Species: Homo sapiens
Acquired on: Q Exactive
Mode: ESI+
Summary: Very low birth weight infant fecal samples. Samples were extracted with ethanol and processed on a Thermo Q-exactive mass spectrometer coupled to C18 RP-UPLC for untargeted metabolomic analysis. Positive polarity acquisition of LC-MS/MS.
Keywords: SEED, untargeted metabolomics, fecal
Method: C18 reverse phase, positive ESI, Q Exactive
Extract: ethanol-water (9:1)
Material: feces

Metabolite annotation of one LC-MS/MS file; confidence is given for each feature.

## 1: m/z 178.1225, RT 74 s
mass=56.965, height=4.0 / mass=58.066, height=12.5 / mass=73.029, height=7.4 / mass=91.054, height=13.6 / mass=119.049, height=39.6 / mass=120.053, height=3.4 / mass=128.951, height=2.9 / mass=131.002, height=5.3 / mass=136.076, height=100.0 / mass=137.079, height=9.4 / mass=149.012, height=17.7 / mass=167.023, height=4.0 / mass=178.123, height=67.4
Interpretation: The ion is C11H16NO+.
Fragment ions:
  178.123 = C11H16NO+ (precursor)
  136.076 = C8H10NO+ (loss of C3H6)
  119.049 = C8H7O+ (loss of C3H9N)
  91.054 = C7H7+ (loss of C4H9NO)
  58.066 = C3H8N+
Chance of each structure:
  Deterenol, CC(C)NCC(O)c1ccc(O)cc1 as [M+H-H2O]+ (0.16)
  trimethyl(phenacyl)azanium, C[N+](C)(C)CC(=O)c1ccccc1 as [M]+ (0.09)
  none of these (0.75)

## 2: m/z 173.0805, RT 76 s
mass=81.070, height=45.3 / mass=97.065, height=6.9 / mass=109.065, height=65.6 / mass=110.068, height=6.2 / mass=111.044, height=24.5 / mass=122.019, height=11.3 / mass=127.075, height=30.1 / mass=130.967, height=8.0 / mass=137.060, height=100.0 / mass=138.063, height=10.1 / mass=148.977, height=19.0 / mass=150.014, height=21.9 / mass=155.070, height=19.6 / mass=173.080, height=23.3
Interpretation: The ion is C8H13O4+.
Fragment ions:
  173.080 = C8H13O4+ (precursor)
  155.070 = C8H11O3+ (loss of H2O)
  137.060 = C8H9O2+ (loss of 2 H2O)
  127.075 = C7H11O2+ (loss of CH2O2)
  111.044 = C6H7O2+ (loss of C2H6O2)
  109.065 = C7H9O+ (loss of CH2O2 + H2O)
  97.065 = C6H9O+ (loss of C2H4O3)
  81.070 = C6H9+ (loss of C2H4O4)

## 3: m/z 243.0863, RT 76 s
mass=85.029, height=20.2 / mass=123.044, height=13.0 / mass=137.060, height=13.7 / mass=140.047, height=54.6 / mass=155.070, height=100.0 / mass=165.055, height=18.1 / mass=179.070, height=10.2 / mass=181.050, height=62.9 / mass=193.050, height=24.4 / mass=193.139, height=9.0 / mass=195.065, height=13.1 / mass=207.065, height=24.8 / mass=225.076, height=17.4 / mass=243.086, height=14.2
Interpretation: C11H15O6+; most likely C11H14O6 as [M+H]+. No structure assigned. Likely class: Organooxygen compounds.
Fragment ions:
  243.086 = C11H15O6+ (precursor)
  225.076 = C11H13O5+ (loss of H2O)
  207.065 = C11H11O4+ (loss of 2 H2O)
  195.065 = C10H11O4+ (loss of CH4O2)
  193.050 = C10H9O4+ (loss of CH6O2)
  181.050 = C9H9O4+ (loss of C2H6O2)
  179.070 = C10H11O3+ (loss of CH2O2 + H2O)
  165.055 = C9H9O3+ (loss of C2H6O3)
  155.070 = C8H11O3+ (loss of C3H4O3)
  140.047 = C7H8O3+•
  137.060 = C8H9O2+
  123.044 = C7H7O2+
  85.029 = C4H5O2+
Chance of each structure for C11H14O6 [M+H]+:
  2,3-dihydroxy-1-(4-hydroxy-3,5-dimethoxyphenyl)propan-1-one, COc1cc(C(=O)C(O)CO)cc(OC)c1O (0.48)
  methyl 2-hydroxy-2-(4-hydroxy-3,5-dimethoxyphenyl)acetate, COC(=O)C(O)c1cc(OC)c(O)c(OC)c1 (0.04)
  none of these (0.48)

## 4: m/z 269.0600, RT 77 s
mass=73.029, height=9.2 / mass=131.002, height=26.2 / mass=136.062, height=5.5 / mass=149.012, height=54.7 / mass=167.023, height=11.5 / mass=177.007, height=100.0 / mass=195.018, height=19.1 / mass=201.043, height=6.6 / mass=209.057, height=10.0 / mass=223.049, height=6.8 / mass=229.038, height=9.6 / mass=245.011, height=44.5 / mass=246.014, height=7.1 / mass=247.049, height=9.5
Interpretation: Unassigned.

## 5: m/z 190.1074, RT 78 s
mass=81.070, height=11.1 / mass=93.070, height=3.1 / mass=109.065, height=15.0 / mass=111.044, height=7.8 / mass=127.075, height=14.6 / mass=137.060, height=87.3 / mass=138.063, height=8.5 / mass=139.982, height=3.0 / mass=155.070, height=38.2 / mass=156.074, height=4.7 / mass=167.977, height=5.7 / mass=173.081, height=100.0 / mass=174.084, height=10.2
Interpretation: The ion is C8H16NO4+.
Fragment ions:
  173.081 = C8H13O4+ (loss of NH3)
  155.070 = C8H11O3+ (loss of H2O + NH3)
  137.060 = C8H9O2+ (loss of 2 H2O + NH3)
  127.075 = C7H11O2+ (loss of CH5NO2)
  111.044 = C6H7O2+ (loss of C2H9NO2)
  109.065 = C7H9O+ (loss of CH7NO3)
  81.070 = C6H9+

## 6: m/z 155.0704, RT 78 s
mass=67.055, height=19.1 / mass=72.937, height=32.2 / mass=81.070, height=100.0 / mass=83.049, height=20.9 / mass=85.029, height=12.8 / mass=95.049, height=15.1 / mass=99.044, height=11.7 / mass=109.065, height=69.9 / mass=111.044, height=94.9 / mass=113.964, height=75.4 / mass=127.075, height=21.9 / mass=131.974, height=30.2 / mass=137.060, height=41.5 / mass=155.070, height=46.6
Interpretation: The ion is C8H11O3+.
Fragment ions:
  155.070 = C8H11O3+ (precursor)
  137.060 = C8H9O2+ (loss of H2O)
  127.075 = C7H11O2+ (loss of CO)
  111.044 = C6H7O2+ (loss of C2H4O)
  109.065 = C7H9O+ (loss of CH2O2)
  99.044 = C5H7O2+ (loss of C3H4O)
  95.049 = C6H7O+ (loss of C2H4O2)
  85.029 = C4H5O2+ (loss of C4H6O)
  83.049 = C5H7O+ (loss of C3H4O2)
  81.070 = C6H9+ (loss of C2H2O3)
  67.055 = C5H7+ (loss of C3H4O3)

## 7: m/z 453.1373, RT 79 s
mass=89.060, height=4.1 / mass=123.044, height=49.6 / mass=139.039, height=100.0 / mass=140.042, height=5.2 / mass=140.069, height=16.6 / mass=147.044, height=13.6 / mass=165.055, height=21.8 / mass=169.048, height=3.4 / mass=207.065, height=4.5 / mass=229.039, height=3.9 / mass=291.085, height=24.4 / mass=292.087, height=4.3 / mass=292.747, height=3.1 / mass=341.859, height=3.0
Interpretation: C21H25O11+; most likely C21H24O11 as [M+H]+. No structure assigned. Likely class: Flavonoids.
Fragment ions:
  291.085 = C15H15O6+
  207.065 = C11H11O4+
  165.055 = C9H9O3+
  147.044 = C9H7O2+
  139.039 = C7H7O3+
  123.044 = C7H7O2+
  89.060 = C4H9O2+
Chance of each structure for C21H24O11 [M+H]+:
  Catechin 7-O-glucopyranoside, OCC1OC(Oc2cc(O)c3c(c2)OC(c2ccc(O)c(O)c2)C(O)C3)C(O)C(O)C1O (0.50)
  Catechin-5-O-glucoside, OCC1OC(Oc2cc(O)cc3c2CC(O)C(c2ccc(O)c(O)c2)O3)C(O)C(O)C1O (0.17)
  Catechin 4'-O-glucopyranoside, OCC1OC(Oc2ccc(C3Oc4cc(O)cc(O)c4CC3O)cc2O)C(O)C(O)C1O (0.07)
  Catechin 3'-glucoside, OCC1OC(Oc2cc(C3Oc4cc(O)cc(O)c4CC3O)ccc2O)C(O)C(O)C1O (0.05)
  none of these (0.21)

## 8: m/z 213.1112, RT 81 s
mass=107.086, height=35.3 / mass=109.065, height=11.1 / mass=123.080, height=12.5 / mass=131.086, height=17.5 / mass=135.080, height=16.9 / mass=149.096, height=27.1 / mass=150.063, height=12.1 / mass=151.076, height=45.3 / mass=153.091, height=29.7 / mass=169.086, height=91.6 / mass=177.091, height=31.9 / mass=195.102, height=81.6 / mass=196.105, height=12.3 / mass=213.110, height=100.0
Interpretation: No confident match or formula.

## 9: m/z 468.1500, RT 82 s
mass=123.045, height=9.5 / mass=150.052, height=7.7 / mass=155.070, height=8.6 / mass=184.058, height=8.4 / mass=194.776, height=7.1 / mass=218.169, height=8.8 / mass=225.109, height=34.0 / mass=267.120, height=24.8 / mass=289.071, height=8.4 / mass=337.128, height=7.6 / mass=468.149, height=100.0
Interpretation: No confident match or formula.

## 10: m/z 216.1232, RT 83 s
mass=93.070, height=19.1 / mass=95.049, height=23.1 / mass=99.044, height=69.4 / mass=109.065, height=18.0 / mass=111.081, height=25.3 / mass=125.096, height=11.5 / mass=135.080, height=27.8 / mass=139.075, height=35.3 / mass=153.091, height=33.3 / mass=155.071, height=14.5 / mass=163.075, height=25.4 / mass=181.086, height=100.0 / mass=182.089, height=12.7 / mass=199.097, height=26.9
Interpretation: The ion is C10H18NO4+.
Fragment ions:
  199.097 = C10H15O4+ (loss of NH3)
  181.086 = C10H13O3+ (loss of H2O + NH3)
  163.075 = C10H11O2+ (loss of 2 H2O + NH3)
  155.071 = C8H11O3+ (loss of C2H7NO)
  153.091 = C9H13O2+ (loss of CH5NO2)
  139.075 = C8H11O2+ (loss of C2H7NO2)
  135.080 = C9H11O+ (loss of CH7NO3)
  125.096 = C8H13O+ (loss of C2H5NO3)
  111.081 = C7H11O+
  109.065 = C7H9O+
  99.044 = C5H7O2+
  95.049 = C6H7O+
  93.070 = C7H9+

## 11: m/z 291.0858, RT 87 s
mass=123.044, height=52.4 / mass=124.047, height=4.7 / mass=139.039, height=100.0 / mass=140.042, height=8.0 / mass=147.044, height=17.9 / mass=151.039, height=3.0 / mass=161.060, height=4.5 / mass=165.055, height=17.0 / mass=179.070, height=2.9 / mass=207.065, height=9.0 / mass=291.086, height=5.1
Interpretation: epicatechin, C15H14O6, [M+H]+, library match (level 2). SMILES Oc1cc(O)c2c(c1)OC(c1ccc(O)c(O)c1)C(O)C2 Ambiguous: 3`,4,4`,5,7-Pentahydroxyflavan (Oc1cc(O)c2c(c1)OC(c1ccc(O)c(O)c1)CC2O) fits too. Compound class: Phenylpropanoids and polyketides > Flavonoids.
Fragment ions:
  291.086 = C15H15O6+ (precursor)
  207.065 = C11H11O4+ (loss of C4H4O2)
  179.070 = C10H11O3+
  165.055 = C9H9O3+
  161.060 = C10H9O2+
  151.039 = C8H7O3+
  147.044 = C9H7O2+
  139.039 = C7H7O3+
  123.044 = C7H7O2+

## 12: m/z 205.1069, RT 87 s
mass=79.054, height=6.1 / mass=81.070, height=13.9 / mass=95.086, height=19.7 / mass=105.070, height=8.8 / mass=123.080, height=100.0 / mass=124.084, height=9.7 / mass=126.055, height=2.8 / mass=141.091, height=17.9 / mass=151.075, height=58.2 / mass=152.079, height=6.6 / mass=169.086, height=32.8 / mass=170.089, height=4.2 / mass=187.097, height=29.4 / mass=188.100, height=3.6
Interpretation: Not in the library, but it fragments like Hydroxysebacic acid (O=C(O)CCCCCCC(O)CC(=O)O) offset by -14.0157 = -CH2. That gives C9H16O5 ([M+H]+). Treat the relationship as a lead only.
Fragment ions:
  187.097 = C9H15O4+ (loss of H2O)
  169.086 = C9H13O3+ (loss of 2 H2O)
  151.075 = C9H11O2+ (loss of 3 H2O)
  141.091 = C8H13O2+ (loss of CH2O2 + H2O)
  123.080 = C8H11O+ (loss of CH6O4)
  105.070 = C8H9+
  95.086 = C7H11+
  81.070 = C6H9+
  79.054 = C6H7+

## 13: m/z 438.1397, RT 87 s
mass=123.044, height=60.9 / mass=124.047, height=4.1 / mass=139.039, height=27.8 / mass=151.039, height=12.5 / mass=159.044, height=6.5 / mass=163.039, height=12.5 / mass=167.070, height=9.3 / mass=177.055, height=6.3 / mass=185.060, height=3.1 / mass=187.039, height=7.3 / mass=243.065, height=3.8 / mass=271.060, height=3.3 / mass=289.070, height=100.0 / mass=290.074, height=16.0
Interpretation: C20H24NO10+; most likely C20H20O10 as [M+NH4]+. No structure assigned. Likely class: Flavonoids.
Fragment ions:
  289.070 = C15H13O6+
  187.039 = C11H7O3+
  177.055 = C10H9O3+
  167.070 = C9H11O3+
  163.039 = C9H7O3+
  159.044 = C10H7O2+
  151.039 = C8H7O3+
  139.039 = C7H7O3+
  123.044 = C7H7O2+

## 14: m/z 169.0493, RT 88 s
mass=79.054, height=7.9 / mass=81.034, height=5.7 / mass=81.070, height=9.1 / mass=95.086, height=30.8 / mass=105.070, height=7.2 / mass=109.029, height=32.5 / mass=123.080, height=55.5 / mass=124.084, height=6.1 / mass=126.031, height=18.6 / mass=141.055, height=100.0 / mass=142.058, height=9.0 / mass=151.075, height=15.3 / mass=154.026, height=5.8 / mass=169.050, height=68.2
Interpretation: C8H9O4+; most likely C8H8O4 as [M+H]+. No structure assigned.
Fragment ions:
  169.050 = C8H9O4+ (precursor)
  141.055 = C7H9O3+ (loss of CO)
  126.031 = C6H6O3+•
  109.029 = C6H5O2+ (loss of C2H4O2)
  81.070 = C6H9+ (loss of C2O4)
  81.034 = C5H5O+ (loss of C3H4O3)
  79.054 = C6H7+ (loss of C2H2O4)
Chance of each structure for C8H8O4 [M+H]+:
  2,6-Dimethoxyquinone, COC1=CC(=O)C=C(OC)C1=O (0.18)
  2,5-Dimethoxy-1,4-benzoquinone, COC1=CC(=O)C(OC)=CC1=O (0.14)
  4,5-dimethoxycyclohexa-3,5-diene-1,2-dione, COC1=CC(=O)C(=O)C=C1OC (0.05)
  3,5-dimethoxycyclohexa-3,5-diene-1,2-dione, COC1=CC(=O)C(=O)C(OC)=C1 (0.04)
  none of these (0.59)

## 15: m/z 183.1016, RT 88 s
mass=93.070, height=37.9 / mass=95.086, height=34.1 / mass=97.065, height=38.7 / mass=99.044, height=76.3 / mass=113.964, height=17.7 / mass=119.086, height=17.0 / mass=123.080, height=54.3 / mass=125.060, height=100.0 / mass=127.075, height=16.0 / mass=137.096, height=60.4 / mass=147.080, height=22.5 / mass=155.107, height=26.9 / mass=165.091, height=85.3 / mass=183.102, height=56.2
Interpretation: The ion is C10H15O3+.
Fragment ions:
  183.102 = C10H15O3+ (precursor)
  165.091 = C10H13O2+ (loss of H2O)
  155.107 = C9H15O2+ (loss of CO)
  147.080 = C10H11O+ (loss of 2 H2O)
  137.096 = C9H13O+ (loss of CH2O2)
  127.075 = C7H11O2+ (loss of C3H4O)
  125.060 = C7H9O2+ (loss of C3H6O)
  123.080 = C8H11O+ (loss of C2H4O2)
  119.086 = C9H11+ (loss of CH2O2 + H2O)
  99.044 = C5H7O2+ (loss of C5H8O)
  97.065 = C6H9O+ (loss of C4H6O2)
  95.086 = C7H11+ (loss of C3H4O3)
  93.070 = C7H9+ (loss of C3H6O3)

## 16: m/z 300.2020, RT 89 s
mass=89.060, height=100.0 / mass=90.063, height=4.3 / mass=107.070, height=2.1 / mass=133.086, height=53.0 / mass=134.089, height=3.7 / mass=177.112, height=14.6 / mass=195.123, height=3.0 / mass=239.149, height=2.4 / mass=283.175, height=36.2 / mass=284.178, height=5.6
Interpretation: Best structure, with high confidence: Hexaethylene glycol, OCCOCCOCCOCCOCCOCCO (C12H26O7, [M+NH4]+). Likely class: Organooxygen compounds.
Fragment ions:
  283.175 = C12H27O7+ (loss of NH3)
  133.086 = C6H13O3+ from *CCOCCOCCO
  89.060 = C4H9O2+ from *CCOCCO
Chance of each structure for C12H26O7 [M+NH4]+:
  Hexaethylene glycol, OCCOCCOCCOCCOCCOCCO (0.94)
  none of these (0.06)

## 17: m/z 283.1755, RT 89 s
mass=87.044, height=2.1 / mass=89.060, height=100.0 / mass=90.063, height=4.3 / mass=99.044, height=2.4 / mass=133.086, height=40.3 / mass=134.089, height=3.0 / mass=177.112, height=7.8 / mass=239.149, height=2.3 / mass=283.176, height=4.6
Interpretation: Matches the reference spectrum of Hexaethylene glycol. Formula C12H26O7, ion [M+H]+, structure OCCOCCOCCOCCOCCOCCO. Compound class: Organic oxygen compounds > Organooxygen compounds. May be an in-source fragment of 16.
Fragment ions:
  283.176 = C12H27O7+ (precursor)
  239.149 = C10H23O6+ (loss of C2H4O)
  177.112 = C8H17O4+ from *CCOCCOCCOCCO
  133.086 = C6H13O3+ from *CCOCCOCCO
  89.060 = C4H9O2+ from *CCOCCO
  87.044 = C4H7O2+

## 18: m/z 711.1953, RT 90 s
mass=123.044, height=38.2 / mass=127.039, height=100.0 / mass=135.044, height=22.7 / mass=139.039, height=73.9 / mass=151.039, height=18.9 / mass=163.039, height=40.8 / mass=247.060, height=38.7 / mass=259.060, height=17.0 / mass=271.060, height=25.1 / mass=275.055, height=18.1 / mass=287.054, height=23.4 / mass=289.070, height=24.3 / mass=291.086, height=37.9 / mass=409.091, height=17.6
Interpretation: C35H35O16+; most likely C35H34O16 as [M+H]+. No structure assigned. Likely class: Flavonoids.
Fragment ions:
  409.091 = C22H17O8+
  291.086 = C15H15O6+
  289.070 = C15H13O6+
  287.054 = C15H11O6+
  275.055 = C14H11O6+
  271.060 = C15H11O5+
  259.060 = C14H11O5+
  247.060 = C13H11O5+
  163.039 = C9H7O3+
  151.039 = C8H7O3+
  139.039 = C7H7O3+
  135.044 = C8H7O2+
  127.039 = C6H7O3+
  123.044 = C7H7O2+
Chance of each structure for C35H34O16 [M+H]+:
  Oc1cc(O)c2c(c1)OC(c1ccc(O)c(O)c1)C(OC1OCC(O)C(O)C1O)C2c1c(O)cc(O)c2c1OC(c1ccc(O)c(O)c1)C(O)C2 (in silico) (0.16)
  Oc1cc(O)c2c(c1)OC(c1ccc(O)c(O)c1)C(O)C2c1c(OC2OCC(O)C(O)C2O)cc(O)c2c1OC(c1ccc(O)c(O)c1)C(O)C2 (0.06)
  none of these (0.78)

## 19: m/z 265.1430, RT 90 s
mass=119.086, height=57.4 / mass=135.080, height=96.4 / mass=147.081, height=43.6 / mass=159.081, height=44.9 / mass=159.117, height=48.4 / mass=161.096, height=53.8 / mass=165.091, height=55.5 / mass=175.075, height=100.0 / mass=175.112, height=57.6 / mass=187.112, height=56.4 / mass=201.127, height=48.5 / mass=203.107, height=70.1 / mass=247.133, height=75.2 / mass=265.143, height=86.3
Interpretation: The ion is C15H21O4+.
Fragment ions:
  265.143 = C15H21O4+ (precursor)
  247.133 = C15H19O3+ (loss of H2O)
  203.107 = C13H15O2+ (loss of C2H6O2)
  201.127 = C14H17O+ (loss of CH2O2 + H2O)
  187.112 = C13H15O+ (loss of C2H6O3)
  175.112 = C12H15O+ (loss of C3H6O3)
  175.075 = C11H11O2+ (loss of C4H10O2)
  165.091 = C10H13O2+
  161.096 = C11H13O+
  159.117 = C12H15+
  159.081 = C11H11O+
  147.081 = C10H11O+
  135.080 = C9H11O+
  119.086 = C9H11+

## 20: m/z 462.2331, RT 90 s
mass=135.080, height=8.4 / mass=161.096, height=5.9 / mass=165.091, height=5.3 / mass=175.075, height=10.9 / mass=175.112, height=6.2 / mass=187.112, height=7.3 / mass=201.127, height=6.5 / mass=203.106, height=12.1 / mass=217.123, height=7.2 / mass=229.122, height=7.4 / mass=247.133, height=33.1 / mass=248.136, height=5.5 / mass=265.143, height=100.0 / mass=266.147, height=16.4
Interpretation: C21H36NO10+; most likely C21H32O10 as [M+NH4]+. No structure assigned. Likely class: Prenol lipids.
Fragment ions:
  265.143 = C15H21O4+
  247.133 = C15H19O3+
  229.122 = C15H17O2+
  217.123 = C14H17O2+
  203.106 = C13H15O2+
  201.127 = C14H17O+
  187.112 = C13H15O+
  175.112 = C12H15O+
  175.075 = C11H11O2+
  165.091 = C10H13O2+
  161.096 = C11H13O+
  135.080 = C9H11O+
Chance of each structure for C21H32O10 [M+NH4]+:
  dihydrophaseic acid 4-O-glucoside, CC(C=CC1(O)C2(C)COC1(C)CC(OC1OC(CO)C(O)C(O)C1O)C2)=CC(=O)O (0.28)
  CC1C2(OC3OC(CO)C(O)C(O)C3O)CC34CC(=O)OC3(CC(O)C4C)C1(C)CO2 (0.05)
  none of these (0.67)
